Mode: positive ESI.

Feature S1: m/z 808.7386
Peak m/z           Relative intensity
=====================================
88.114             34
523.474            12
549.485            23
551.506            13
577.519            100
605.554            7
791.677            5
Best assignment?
Composition C50H98NO6+; not identified further. Likely class: Glycerolipids. Elutes at 9.5 min.
Peaks:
- 523.474 C33H63O4+
- 551.506 C35H67O4+
- 577.519 C37H69O4+
- 605.554 C39H73O4+

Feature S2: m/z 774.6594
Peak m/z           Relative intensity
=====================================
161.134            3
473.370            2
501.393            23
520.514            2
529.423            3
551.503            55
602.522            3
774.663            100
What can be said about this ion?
Ion C48H88NO6+, likely [M+NH4]+ of C48H84O6; structure open. Likely class: Glycerolipids. Elutes at 9.5 min.
Ranked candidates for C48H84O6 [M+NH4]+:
- CCCCCCCCCCCCCCCC(=O)OCC(COC(=O)CCCCCCCCCCCCCCC)OC(=O)C(C)c1ccc(CC(C)C)cc1, p=0.30
- CCCCCCCCCCCCCCCC(=O)OCC(COC(=O)C(C)c1ccc(CC(C)C)cc1)OC(=O)CCCCCCCCCCCCCCC (in silico), p=0.05
- none of these, p=0.65
Peaks:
- 501.393 C32H53O4+
- 529.423 C34H57O4+
- 551.503 C35H67O4+
- 774.663 C48H88NO6+ (precursor)

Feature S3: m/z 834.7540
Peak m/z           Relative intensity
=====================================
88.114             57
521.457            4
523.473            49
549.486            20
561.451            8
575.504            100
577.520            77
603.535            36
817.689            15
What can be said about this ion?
Composition C52H100NO6+; not identified further. Likely class: Glycerolipids. Elutes at 9.6 min.
Peaks:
- 521.457 C33H61O4+
- 523.473 C33H63O4+
- 549.486 C35H65O4+
- 575.504 C37H67O4+
- 577.520 C37H69O4+
- 603.535 C39H71O4+

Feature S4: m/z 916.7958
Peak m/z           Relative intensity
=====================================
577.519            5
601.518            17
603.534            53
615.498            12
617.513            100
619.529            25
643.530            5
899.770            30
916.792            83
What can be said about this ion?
Tentative: TG 54:4;O (C57H102O7, [M+NH4]+). Class: triacylglycerol. Elutes at 9.6 min.
Peaks:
- 603.534 C39H71O4+
- 617.513 C39H69O5+
- 899.770 C57H103O7+
- 916.792 C57H106NO7+ (precursor)

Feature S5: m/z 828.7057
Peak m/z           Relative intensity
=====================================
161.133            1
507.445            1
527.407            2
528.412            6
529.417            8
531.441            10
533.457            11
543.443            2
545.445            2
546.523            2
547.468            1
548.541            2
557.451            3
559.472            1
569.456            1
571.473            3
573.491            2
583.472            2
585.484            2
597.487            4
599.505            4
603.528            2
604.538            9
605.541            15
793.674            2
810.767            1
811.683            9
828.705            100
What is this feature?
Composition C52H94NO6+; not identified further. Likely class: Glycerolipids. Elutes at 9.6 min.
Peaks:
- 161.133 C12H17+
- 531.441 C34H59O4+
- 533.457 C34H61O4+
- 543.443 C35H59O4+
- 545.445 C34H59NO4+•
- 546.523 C36H68NO2+
- 548.541 C36H70NO2+
- 559.472 C36H63O4+
- 569.456 C37H61O4+
- 571.473 C37H63O4+
- 573.491 C37H65O4+
- 583.472 C38H63O4+
- 597.487 C39H65O4+
- 599.505 C39H67O4+
- 605.541 C38H71NO4+•
- 793.674 C52H89O5+
- 811.683 C52H91O6+
- 828.705 C52H94NO6+ (precursor)

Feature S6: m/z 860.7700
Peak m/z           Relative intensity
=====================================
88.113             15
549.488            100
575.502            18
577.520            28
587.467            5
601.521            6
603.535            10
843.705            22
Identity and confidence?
Ion C54H102NO6+, likely [M+NH4]+ of C54H98O6; structure open. Likely class: Glycerolipids. Elutes at 9.6 min.
Peaks:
- 549.488 C35H65O4+
- 575.502 C37H67O4+
- 577.520 C37H69O4+
- 601.521 C39H69O4+
- 603.535 C39H71O4+

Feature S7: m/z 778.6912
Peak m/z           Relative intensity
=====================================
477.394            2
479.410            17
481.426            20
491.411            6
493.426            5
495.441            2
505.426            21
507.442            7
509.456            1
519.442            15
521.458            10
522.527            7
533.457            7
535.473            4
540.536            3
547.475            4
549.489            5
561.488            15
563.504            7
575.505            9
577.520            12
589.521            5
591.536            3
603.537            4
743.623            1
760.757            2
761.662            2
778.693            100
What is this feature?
Composition C48H92NO6+; not identified further. Likely class: Glycerolipids. Elutes at 9.7 min.
Peaks:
- 477.394 C30H53O4+
- 479.410 C30H55O4+
- 481.426 C30H57O4+
- 491.411 C31H55O4+
- 493.426 C31H57O4+
- 495.441 C31H59O4+
- 505.426 C32H57O4+
- 507.442 C32H59O4+
- 509.456 C32H61O4+
- 519.442 C33H59O4+
- 521.458 C33H61O4+
- 522.527 C34H68NO2+
- 533.457 C34H61O4+
- 535.473 C34H63O4+
- 540.536 C34H70NO3+
- 547.475 C35H63O4+
- 549.489 C35H65O4+
- 561.488 C36H65O4+
- 563.504 C36H67O4+
- 575.505 C37H67O4+
- 577.520 C37H69O4+
- 589.521 C38H69O4+
- 591.536 C38H71O4+
- 603.537 C39H71O4+
- 778.693 C48H92NO6+ (precursor)

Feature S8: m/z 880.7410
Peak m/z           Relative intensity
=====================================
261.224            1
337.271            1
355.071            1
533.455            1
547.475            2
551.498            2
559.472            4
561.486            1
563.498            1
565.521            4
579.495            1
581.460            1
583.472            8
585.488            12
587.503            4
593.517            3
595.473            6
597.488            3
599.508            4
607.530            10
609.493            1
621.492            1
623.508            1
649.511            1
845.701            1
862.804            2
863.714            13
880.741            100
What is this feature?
[M+NH4]+ of TG 53:7, C56H94O6 (rule-based lipid annotation). Elutes at 9.7 min.
Peaks:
- 533.455 C34H61O4+
- 547.475 C35H63O4+
- 559.472 C36H63O4+
- 561.486 C36H65O4+
- 565.521 C36H69O4+
- 581.460 C38H61O4+
- 583.472 C38H63O4+
- 585.488 C38H65O4+
- 587.503 C38H67O4+
- 593.517 C37H69O5+
- 595.473 C39H63O4+
- 597.488 C39H65O4+
- 599.508 C39H67O4+
- 607.530 C38H71O5+
- 621.492 C41H65O4+
- 623.508 C41H67O4+
- 845.701 C56H93O5+
- 863.714 C56H95O6+
- 880.741 C56H98NO6+ (precursor)

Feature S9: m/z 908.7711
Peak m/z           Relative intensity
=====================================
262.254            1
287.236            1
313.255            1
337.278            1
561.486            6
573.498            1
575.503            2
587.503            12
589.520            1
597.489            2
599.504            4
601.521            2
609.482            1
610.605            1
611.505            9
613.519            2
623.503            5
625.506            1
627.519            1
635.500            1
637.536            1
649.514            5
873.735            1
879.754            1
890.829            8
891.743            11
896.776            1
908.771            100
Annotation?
triacylglycerol; TG 55:7; C58H98O6; [M+NH4]+. Elutes at 10.0 min.
Peaks:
- 262.254 C18H32N+
- 287.236 C20H31O+
- 313.255 C22H33O+
- 337.278 C24H35N+•
- 561.486 C36H65O4+
- 575.503 C37H67O4+
- 587.503 C38H67O4+
- 589.520 C38H69O4+
- 597.489 C39H65O4+
- 599.504 C39H67O4+
- 601.521 C39H69O4+
- 611.505 C40H67O4+
- 613.519 C40H69O4+
- 623.503 C41H67O4+
- 873.735 C58H97O5+
- 891.743 C58H99O6+
- 908.771 C58H102NO6+ (precursor)

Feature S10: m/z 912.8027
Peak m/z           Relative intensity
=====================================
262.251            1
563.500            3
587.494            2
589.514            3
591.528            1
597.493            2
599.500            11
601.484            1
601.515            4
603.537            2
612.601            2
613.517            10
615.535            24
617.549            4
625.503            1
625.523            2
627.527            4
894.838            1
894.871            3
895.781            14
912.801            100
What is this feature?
Lipid: TG 55:5 (C58H102O6, [M+NH4]+). Elutes at 10.3 min.
Peaks:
- 597.493 C39H65O4+
- 601.484 C38H65O5+
- 603.537 C39H71O4+
- 615.535 C40H71O4+
- 617.549 C40H73O4+
- 625.523 C41H69O4+
- 627.527 C40H69NO4+•
- 895.781 C58H103O6+
- 912.801 C58H106NO6+ (precursor)

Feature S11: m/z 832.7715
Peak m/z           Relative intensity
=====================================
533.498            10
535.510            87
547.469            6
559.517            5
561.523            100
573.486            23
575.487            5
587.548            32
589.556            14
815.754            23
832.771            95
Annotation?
The ion is best explained as C53H102NO5+. Elutes at 10.5 min.
Peaks:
- 535.510 C35H67O3+
- 561.523 C37H69O3+
- 589.556 C39H73O3+
- 815.754 C53H99O5+
- 832.771 C53H102NO5+ (precursor)

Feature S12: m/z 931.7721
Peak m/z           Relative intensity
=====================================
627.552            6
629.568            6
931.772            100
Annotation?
Tentative composition C59H104NaO6+. Elutes at 10.5 min.
Peaks:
- 627.552 C43H72NaO+
- 931.772 C59H104NaO6+ (precursor)

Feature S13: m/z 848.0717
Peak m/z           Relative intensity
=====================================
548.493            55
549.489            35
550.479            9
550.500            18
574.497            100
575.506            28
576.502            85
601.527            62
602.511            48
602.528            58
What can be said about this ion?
No confident match or formula. Elutes at 10.5 min.

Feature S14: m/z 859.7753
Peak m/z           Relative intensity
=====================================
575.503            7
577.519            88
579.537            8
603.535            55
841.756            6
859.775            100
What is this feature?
Ion C55H103O6+, likely [M+H]+ of C55H102O6; structure open. Likely class: Glycerolipids. Elutes at 10.5 min.
Peaks:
- 575.503 C37H67O4+
- 577.519 C37H69O4+
- 579.537 C37H71O4+
- 603.535 C39H71O4+
- 859.775 C55H103O6+ (precursor)

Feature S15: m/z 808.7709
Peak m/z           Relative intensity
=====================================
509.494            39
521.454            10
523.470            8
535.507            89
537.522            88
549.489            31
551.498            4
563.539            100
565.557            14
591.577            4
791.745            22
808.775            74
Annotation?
Ion C51H102NO5+, likely [M+NH4]+ of C51H98O5; structure open. Likely class: Glycerolipids. Elutes at 10.7 min.
Peaks:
- 509.494 C33H65O3+
- 535.507 C35H67O3+
- 537.522 C35H69O3+
- 563.539 C37H71O3+
- 565.557 C37H73O3+
- 808.775 C51H102NO5+ (precursor)

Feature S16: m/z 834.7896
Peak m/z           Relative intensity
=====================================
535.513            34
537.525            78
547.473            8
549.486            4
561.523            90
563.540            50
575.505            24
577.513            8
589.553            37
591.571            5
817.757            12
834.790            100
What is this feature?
Ion C53H104NO5+, likely [M+NH4]+ of C53H100O5; structure open. Likely class: Glycerolipids. Elutes at 10.7 min.
Peaks:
- 535.513 C35H67O3+
- 537.525 C35H69O3+
- 549.486 C35H65O4+
- 561.523 C37H69O3+
- 563.540 C37H71O3+
- 591.571 C39H75O3+
- 834.790 C53H104NO5+ (precursor)

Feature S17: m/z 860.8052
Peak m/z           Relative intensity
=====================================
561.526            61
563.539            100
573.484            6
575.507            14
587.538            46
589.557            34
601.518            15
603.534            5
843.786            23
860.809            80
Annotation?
C55H102O5, [M+NH4]+: TG O-52:3 or an isomer (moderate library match). Sum composition; the individual chains are not resolved. Class: ether triacylglycerol. Elutes at 10.7 min.
Peaks:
- 563.539 C37H71O3+
- 575.507 C37H67O4+
- 587.538 C39H71O3+
- 860.809 C55H106NO5+ (precursor)

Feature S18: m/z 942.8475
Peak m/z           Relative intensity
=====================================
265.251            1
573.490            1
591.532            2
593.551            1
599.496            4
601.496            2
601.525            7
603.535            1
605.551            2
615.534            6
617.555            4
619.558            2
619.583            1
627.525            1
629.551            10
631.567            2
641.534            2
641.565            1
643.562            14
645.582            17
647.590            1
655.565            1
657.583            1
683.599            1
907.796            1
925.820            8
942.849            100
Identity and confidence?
[M+NH4]+ of TG 57:4, C60H108O6 (rule-based lipid annotation). Elutes at 10.7 min.
Peaks:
- 573.490 C37H65O4+
- 593.551 C38H73O4+
- 603.535 C39H71O4+
- 605.551 C39H73O4+
- 615.534 C40H71O4+
- 617.555 C40H73O4+
- 629.551 C41H73O4+
- 631.567 C41H75O4+
- 645.582 C42H77O4+
- 655.565 C43H75O4+
- 657.583 C43H77O4+
- 683.599 C45H79O4+
- 925.820 C60H109O6+
- 942.849 C60H112NO6+ (precursor)

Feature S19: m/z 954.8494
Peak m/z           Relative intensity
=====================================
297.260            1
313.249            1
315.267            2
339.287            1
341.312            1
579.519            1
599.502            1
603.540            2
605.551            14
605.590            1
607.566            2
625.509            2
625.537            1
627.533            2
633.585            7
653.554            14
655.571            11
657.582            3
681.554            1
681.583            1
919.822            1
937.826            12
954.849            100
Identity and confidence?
triacylglycerol; TG 58:5; C61H108O6; [M+NH4]+. Elutes at 10.7 min.
Peaks:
- 297.260 C22H33+
- 599.502 C39H67O4+
- 605.551 C39H73O4+
- 605.590 C40H77O3+
- 607.566 C39H75O4+
- 625.509 C40H67NO4+•
- 627.533 C41H71O4+
- 633.585 C41H77O4+
- 653.554 C43H73O4+
- 655.571 C43H75O4+
- 657.582 C43H77O4+
- 681.583 C45H77O4+
- 937.826 C61H109O6+
- 954.849 C61H112NO6+ (precursor)

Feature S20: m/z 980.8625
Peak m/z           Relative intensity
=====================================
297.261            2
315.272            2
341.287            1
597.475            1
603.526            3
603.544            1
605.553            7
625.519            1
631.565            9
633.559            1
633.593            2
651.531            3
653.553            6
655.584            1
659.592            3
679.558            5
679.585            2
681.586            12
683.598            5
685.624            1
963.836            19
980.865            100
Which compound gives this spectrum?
Composition C63H114NO6+; not identified further. Likely class: Glycerolipids. Elutes at 10.7 min.
Peaks:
- 603.526 C38H69NO4+•
- 605.553 C39H73O4+
- 625.519 C41H69O4+
- 631.565 C41H75O4+
- 633.559 C44H73O2+
- 653.553 C43H73O4+
- 679.558 C44H73NO4+•
- 679.585 C42H79O6+
- 681.586 C45H77O4+
- 683.598 C45H79O4+
- 963.836 C63H111O6+
- 980.865 C63H114NO6+ (precursor)

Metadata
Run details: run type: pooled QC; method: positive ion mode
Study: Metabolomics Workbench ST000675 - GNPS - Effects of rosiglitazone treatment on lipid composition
